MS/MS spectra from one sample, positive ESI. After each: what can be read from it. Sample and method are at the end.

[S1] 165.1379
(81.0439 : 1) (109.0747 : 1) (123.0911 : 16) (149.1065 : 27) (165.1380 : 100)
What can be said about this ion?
C10H17N2+; most likely C10H16N2 as [M+H]+. No structure assigned. RT = 1.1 min.
Ranked candidates for C10H16N2 [M+H]+: CC(C)c1cnc2n1CCCC2, p=0.07; 3-propan-2-yl-4,5,6,7-tetrahydro-1H-indazole, CC(C)c1n[nH]c2c1CCCC2, p=0.05; 2,5-Diisopropyl-pyrazine, CC(C)c1cnc(C(C)C)cn1, p=0.03; other, p=0.85

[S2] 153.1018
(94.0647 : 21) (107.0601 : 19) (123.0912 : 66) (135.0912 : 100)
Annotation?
C8H13N2O+; most likely C8H12N2O as [M+H]+. No structure assigned. RT = 1.2 min.
Ranked candidates for C8H12N2O [M+H]+: (3,5,6-trimethylpyrazin-2-yl)methanol, Cc1nc(C)c(CO)nc1C, p=0.08; CCc1cnc(CCO)cn1 (in silico), p=0.07; CCc1cncc(CCO)n1 (in silico), p=0.04; Cc1cnc(CCO)c(C)n1 (in silico), p=0.04; other, p=0.77

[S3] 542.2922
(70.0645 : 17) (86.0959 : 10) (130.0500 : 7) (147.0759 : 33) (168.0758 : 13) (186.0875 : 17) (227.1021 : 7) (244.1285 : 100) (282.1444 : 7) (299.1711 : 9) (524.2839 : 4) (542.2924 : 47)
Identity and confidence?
C23H40N7O8+; most likely C23H39N7O8 as [M+H]+. No structure assigned. Likely class: Polypeptides. RT = 1.5 min.
Ranked candidates for C23H39N7O8 [M+H]+: CC(C)CC(NC(=O)CNC(=O)C(N)CCC(N)=O)C(=O)N1CCCC1C(=O)NC(CCC(N)=O)C(=O)O (in silico), p=0.10; CCC(C)C(NC(=O)CNC(=O)C(N)CCC(N)=O)C(=O)N1CCCC1C(=O)NC(CCC(N)=O)C(=O)O (in silico), p=0.03; other, p=0.87

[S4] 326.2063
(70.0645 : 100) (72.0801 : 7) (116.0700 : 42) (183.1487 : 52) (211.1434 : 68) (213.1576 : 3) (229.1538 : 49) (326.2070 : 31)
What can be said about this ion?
C16H28N3O4+; most likely C16H27N3O4 as [M+H]+. No structure assigned. Likely class: Carboxylic acids and derivatives. RT = 1.6 min.
Ranked candidates for C16H27N3O4 [M+H]+: Pro-Leu-Pro, CC(C)CC(NC(=O)C1CCCN1)C(=O)N1CCCC1C(=O)O, p=0.21; Pro-Ile-Pro, CCC(C)C(NC(=O)C1CCCN1)C(=O)N1CCCC1C(=O)O, p=0.18; other, p=0.61

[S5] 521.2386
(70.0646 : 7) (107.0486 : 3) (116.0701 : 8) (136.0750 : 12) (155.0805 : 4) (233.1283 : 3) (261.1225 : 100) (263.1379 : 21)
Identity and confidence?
The ion is C28H33N4O6+. RT = 1.9 min

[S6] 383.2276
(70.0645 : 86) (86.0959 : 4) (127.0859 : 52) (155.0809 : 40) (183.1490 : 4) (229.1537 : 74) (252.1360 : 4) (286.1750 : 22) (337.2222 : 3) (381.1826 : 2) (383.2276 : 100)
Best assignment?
C18H31N4O5+; most likely C18H30N4O5 as [M+H]+. No structure assigned. Likely class: Polypeptides. RT = 2.0 min.
Ranked candidates for C18H30N4O5 [M+H]+: CC(C)CC(NC(=O)C1CCCN1C(=O)C1CCCN1C(=O)CN)C(=O)O (in silico), p=0.10; CCC(C)C(NC(=O)C1CCCN1C(=O)C1CCCN1C(=O)CN)C(=O)O (in silico), p=0.06; other, p=0.84

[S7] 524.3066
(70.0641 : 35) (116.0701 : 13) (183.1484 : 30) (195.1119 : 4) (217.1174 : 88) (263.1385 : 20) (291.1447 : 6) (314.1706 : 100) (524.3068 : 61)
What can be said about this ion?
C25H42N5O7+; most likely C25H41N5O7 as [M+H]+. No structure assigned. Likely class: Polypeptides. RT = 2.5 min.
Ranked candidates for C25H41N5O7 [M+H]+: CCC(C)C(NC(=O)C1CCCN1)C(=O)N1CCCC1C(=O)N1CCCC1C(=O)NC(C(=O)O)C(C)O (in silico), p=0.13; other, p=0.87

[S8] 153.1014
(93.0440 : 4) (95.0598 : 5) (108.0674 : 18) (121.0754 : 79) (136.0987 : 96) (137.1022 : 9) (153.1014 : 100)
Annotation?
C8H13N2O+; most likely C8H12N2O as [M+H]+. No structure assigned. RT = 2.8 min.
Ranked candidates for C8H12N2O [M+H]+: 5-methyl-1-oxido-2-propan-2-ylpyrazin-1-ium, Cc1c[n+]([O-])c(C(C)C)cn1, p=0.07; 2-methyl-1-oxido-5-propan-2-ylpyrazin-1-ium, Cc1cnc(C(C)C)c[n+]1[O-], p=0.04; other, p=0.89

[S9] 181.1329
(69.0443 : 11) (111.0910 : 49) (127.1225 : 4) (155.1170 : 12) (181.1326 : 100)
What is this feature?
C10H17N2O+; most likely C10H16N2O as [M+H]+. No structure assigned. RT = 3.3 min

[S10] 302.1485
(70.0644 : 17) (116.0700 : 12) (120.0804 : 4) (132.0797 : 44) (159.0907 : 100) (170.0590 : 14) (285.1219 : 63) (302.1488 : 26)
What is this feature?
trp-pro, NC(Cc1c[nH]c2ccccc12)C(=O)N1CCCC1C(=O)O or a close isomer (C16H19N3O3, [M+H]+). Likely class: Carboxylic acids and derivatives. RT = 3.7 min.
Ranked candidates for C16H19N3O3 [M+H]+: trp-pro, NC(Cc1c[nH]c2ccccc12)C(=O)N1CCCC1C(=O)O, p=0.91; other, p=0.09

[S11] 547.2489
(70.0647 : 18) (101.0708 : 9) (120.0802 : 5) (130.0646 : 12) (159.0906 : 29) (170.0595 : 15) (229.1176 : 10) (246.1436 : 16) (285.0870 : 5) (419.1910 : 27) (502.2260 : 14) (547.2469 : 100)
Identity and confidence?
C25H35N6O8+; most likely C25H34N6O8 as [M+H]+. No structure assigned. Likely class: Polypeptides. RT = 3.8 min.
Ranked candidates for C25H34N6O8 [M+H]+: CC(C)C(NC(=O)C(CCC(N)=O)NC(=O)C(CC(=O)O)NC(=O)C(N)Cc1c[nH]c2ccccc12)C(=O)O (in silico), p=0.17; other, p=0.83

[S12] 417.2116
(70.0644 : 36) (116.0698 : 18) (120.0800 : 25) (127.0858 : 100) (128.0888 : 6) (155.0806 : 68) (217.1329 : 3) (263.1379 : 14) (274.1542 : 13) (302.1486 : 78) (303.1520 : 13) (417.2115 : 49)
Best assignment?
C21H29N4O5+; most likely C21H28N4O5 as [M+H]+. No structure assigned. Likely class: Polypeptides. RT = 4.2 min.
Ranked candidates for C21H28N4O5 [M+H]+: NCC(=O)N1CCCC1C(=O)NC(Cc1ccccc1)C(=O)N1CCCC1C(=O)O (in silico), p=0.21; other, p=0.79

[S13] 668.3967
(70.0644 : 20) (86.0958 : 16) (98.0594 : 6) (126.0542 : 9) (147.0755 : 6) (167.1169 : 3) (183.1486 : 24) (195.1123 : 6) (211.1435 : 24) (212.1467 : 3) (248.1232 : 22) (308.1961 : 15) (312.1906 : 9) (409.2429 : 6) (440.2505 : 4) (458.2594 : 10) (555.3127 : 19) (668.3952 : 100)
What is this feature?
C31H54N7O9+; most likely C31H53N7O9 as [M+H]+. No structure assigned. Likely class: Polypeptides. RT = 4.2 min

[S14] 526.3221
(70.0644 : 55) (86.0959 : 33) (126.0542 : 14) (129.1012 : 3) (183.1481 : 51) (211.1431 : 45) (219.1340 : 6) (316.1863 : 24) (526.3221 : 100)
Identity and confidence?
C25H44N5O7+; most likely C25H43N5O7 as [M+H]+. No structure assigned. Likely class: Polypeptides. RT = 4.2 min.
Ranked candidates for C25H43N5O7 [M+H]+: CCC(C)C(N)C(=O)N1CCCC1C(=O)N1CCCC1C(=O)NC(C(=O)NC(C(=O)O)C(C)C)C(C)O (in silico), p=0.07; CC(C)CC(N)C(=O)N1CCCC1C(=O)N1CCCC1C(=O)NC(C(=O)NC(C(=O)O)C(C)C)C(C)O (in silico), p=0.05; other, p=0.88

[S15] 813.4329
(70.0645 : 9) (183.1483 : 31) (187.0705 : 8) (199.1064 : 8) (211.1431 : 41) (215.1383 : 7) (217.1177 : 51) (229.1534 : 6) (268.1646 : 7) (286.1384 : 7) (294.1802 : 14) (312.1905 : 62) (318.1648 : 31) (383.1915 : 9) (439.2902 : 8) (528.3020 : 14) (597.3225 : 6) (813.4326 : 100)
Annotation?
C36H61N8O13+; most likely C36H60N8O13 as [M+H]+. No structure assigned. RT = 4.4 min

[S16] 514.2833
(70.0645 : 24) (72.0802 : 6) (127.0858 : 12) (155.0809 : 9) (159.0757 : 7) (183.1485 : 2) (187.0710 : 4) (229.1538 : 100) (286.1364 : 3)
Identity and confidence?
C23H40N5O8+; most likely C23H39N5O8 as [M+H]+. No structure assigned. RT = 4.5 min

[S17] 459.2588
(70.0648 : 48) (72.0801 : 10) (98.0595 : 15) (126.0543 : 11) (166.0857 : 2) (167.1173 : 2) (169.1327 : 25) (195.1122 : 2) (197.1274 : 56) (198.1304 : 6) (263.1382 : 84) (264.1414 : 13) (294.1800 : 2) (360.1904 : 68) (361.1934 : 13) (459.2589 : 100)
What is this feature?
C24H35N4O5+; most likely C24H34N4O5 as [M+H]+. No structure assigned. RT = 4.5 min.
Ranked candidates for C24H34N4O5 [M+H]+: CC(C)C(N)C(=O)N1CCCC1C(=O)N1CCCC1C(=O)NC(Cc1ccccc1)C(=O)O (in silico), p=0.22; other, p=0.78

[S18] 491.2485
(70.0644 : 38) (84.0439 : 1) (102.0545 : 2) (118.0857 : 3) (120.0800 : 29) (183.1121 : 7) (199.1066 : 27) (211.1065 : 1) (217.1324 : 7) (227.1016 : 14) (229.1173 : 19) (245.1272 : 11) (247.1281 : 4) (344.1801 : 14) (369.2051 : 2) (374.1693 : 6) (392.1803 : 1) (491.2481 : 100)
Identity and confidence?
C24H35N4O7+; most likely C24H34N4O7 as [M+H]+. No structure assigned. RT = 4.7 min.
Ranked candidates for C24H34N4O7 [M+H]+: CC(C)C(NC(=O)C(CCC(=O)O)NC(=O)C1CCCN1C(=O)C(N)Cc1ccccc1)C(=O)O (in silico), p=0.23; other, p=0.77

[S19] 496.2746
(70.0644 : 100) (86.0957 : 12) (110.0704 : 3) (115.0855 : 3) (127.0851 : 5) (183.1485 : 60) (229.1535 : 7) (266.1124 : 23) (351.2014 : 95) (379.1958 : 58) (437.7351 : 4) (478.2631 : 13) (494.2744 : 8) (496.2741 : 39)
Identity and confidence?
C23H38N5O7+; most likely C23H37N5O7 as [M+H]+. No structure assigned. RT = 4.8 min.
Ranked candidates for C23H37N5O7 [M+H]+: CCC(C)C(NC(=O)C1CCCN1C(=O)CNC(=O)C1CCC(=O)N1)C(=O)NC(C(=O)O)C(C)C (in silico), p=0.08; CC(C)CC(NC(=O)C1CCCN1C(=O)CNC(=O)C1CCC(=O)N1)C(=O)NC(C(=O)O)C(C)C (in silico), p=0.06; other, p=0.86

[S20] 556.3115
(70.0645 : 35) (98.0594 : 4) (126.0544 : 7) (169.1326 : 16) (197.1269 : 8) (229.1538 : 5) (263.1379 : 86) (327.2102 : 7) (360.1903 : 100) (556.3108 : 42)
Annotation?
C29H42N5O6+; most likely C29H41N5O6 as [M+H]+. No structure assigned. RT = 5.0 min.
Ranked candidates for C29H41N5O6 [M+H]+: CC(C)C(NC(=O)C1CCCN1)C(=O)N1CCCC1C(=O)N1CCCC1C(=O)NC(Cc1ccccc1)C(=O)O (in silico), p=0.16; CC(C)C(N)C(=O)N1CCCC1C(=O)N1CCCC1C(=O)N1CCCC1C(=O)NC(Cc1ccccc1)C(=O)O (in silico), p=0.05; other, p=0.79

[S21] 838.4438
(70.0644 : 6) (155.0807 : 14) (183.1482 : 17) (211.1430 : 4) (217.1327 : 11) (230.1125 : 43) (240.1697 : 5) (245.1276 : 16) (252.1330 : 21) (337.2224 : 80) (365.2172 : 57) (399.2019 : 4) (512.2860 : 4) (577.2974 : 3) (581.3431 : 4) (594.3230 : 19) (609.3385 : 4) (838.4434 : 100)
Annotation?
C41H60N9O10+; most likely C41H59N9O10 as [M+H]+. No structure assigned. RT = 5.1 min.
Ranked candidates for C41H59N9O10 [M+H]+: CCC(C)C(NC(=O)C1CCCN1C(=O)CNC(=O)C1CCCN1C(=O)C(Cc1ccccc1)NC(=O)C1CCCN1)C(=O)N1CCCC1C(=O)NC(CC(N)=O)C(=O)O, p=0.52; CC(C)CC(NC(=O)C1CCCN1C(=O)CNC(=O)C1CCCN1C(=O)C(Cc1ccccc1)NC(=O)C1CCCN1)C(=O)N1CCCC1C(=O)NC(CC(N)=O)C(=O)O (in silico), p=0.05; other, p=0.43

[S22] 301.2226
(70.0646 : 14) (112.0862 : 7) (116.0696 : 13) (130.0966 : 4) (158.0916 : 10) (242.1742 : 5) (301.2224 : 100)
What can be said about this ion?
C14H29N4O3+; most likely C14H28N4O3 as [M+H]+. No structure assigned. Likely class: Carboxylic acids and derivatives. RT = 5.3 min

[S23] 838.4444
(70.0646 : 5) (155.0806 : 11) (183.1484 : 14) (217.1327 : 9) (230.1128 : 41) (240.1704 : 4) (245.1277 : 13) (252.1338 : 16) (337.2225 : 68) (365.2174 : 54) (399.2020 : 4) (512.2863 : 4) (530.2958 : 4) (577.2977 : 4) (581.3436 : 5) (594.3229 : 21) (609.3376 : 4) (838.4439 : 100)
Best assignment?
C41H60N9O10+; most likely C41H59N9O10 as [M+H]+. No structure assigned. Likely class: Peptidomimetics. RT = 5.6 min.
Ranked candidates for C41H59N9O10 [M+H]+: CCC(C)C(NC(=O)C1CCCN1C(=O)CNC(=O)C1CCCN1C(=O)C(Cc1ccccc1)NC(=O)C1CCCN1)C(=O)N1CCCC1C(=O)NC(CC(N)=O)C(=O)O, p=0.52; CC(C)CC(NC(=O)C1CCCN1C(=O)CNC(=O)C1CCCN1C(=O)C(Cc1ccccc1)NC(=O)C1CCCN1)C(=O)N1CCCC1C(=O)NC(CC(N)=O)C(=O)O (in silico), p=0.05; other, p=0.43

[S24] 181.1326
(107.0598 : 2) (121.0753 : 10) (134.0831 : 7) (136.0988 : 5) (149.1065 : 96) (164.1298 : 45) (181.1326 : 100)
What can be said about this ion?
C10H17N2O+; most likely C10H16N2O as [M+H]+. No structure assigned. RT = 5.6 min

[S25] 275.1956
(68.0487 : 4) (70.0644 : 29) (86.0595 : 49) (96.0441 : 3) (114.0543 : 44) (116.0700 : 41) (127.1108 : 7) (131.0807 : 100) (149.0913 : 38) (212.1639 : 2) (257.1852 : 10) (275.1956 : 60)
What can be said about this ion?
C13H27N2O4+; most likely C13H26N2O4 as [M+H]+. No structure assigned. RT = 5.7 min.
Ranked candidates for C13H26N2O4 [M+H]+: CCCCCCCC(=O)N(O)CCCC(N)C(=O)O (in silico), p=0.13; other, p=0.87

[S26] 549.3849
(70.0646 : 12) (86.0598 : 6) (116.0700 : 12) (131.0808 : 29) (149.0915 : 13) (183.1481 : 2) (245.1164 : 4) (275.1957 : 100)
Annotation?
The ion is C26H53N4O8+. Likely class: Carboxylic acids and derivatives. RT = 5.8 min

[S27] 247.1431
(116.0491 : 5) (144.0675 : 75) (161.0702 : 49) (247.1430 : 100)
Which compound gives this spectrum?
The ion is C14H19N2O2+. RT = 5.8 min

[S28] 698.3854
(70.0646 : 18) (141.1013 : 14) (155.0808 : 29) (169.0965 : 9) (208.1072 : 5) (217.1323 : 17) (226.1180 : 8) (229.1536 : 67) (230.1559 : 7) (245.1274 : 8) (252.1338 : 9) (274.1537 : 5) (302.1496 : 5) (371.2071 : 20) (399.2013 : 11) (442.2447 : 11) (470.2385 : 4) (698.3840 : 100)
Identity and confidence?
C35H52N7O8+; most likely C35H51N7O8 as [M+H]+. No structure assigned. Likely class: Polypeptides. RT = 5.9 min

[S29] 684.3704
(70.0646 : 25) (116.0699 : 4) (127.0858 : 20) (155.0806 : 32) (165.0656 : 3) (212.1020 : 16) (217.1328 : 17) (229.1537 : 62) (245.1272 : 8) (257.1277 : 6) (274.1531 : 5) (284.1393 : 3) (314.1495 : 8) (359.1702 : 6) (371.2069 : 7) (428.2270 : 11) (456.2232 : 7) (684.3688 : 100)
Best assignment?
C34H50N7O8+; most likely C34H49N7O8 as [M+H]+. No structure assigned. RT = 5.9 min

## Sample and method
Organism: Burkholderia cenocepacia
MS platform: impact II
This injection: medium: LB; strain: K56-2; time: 48 h; dose: 30 uM; extract: C18 solid-phase extraction
Study: Burkholderia trimethoprim SCFM2vsLB
Tags: Burkholderia cenocepacia, artificial CF sputum media, trimethoprim
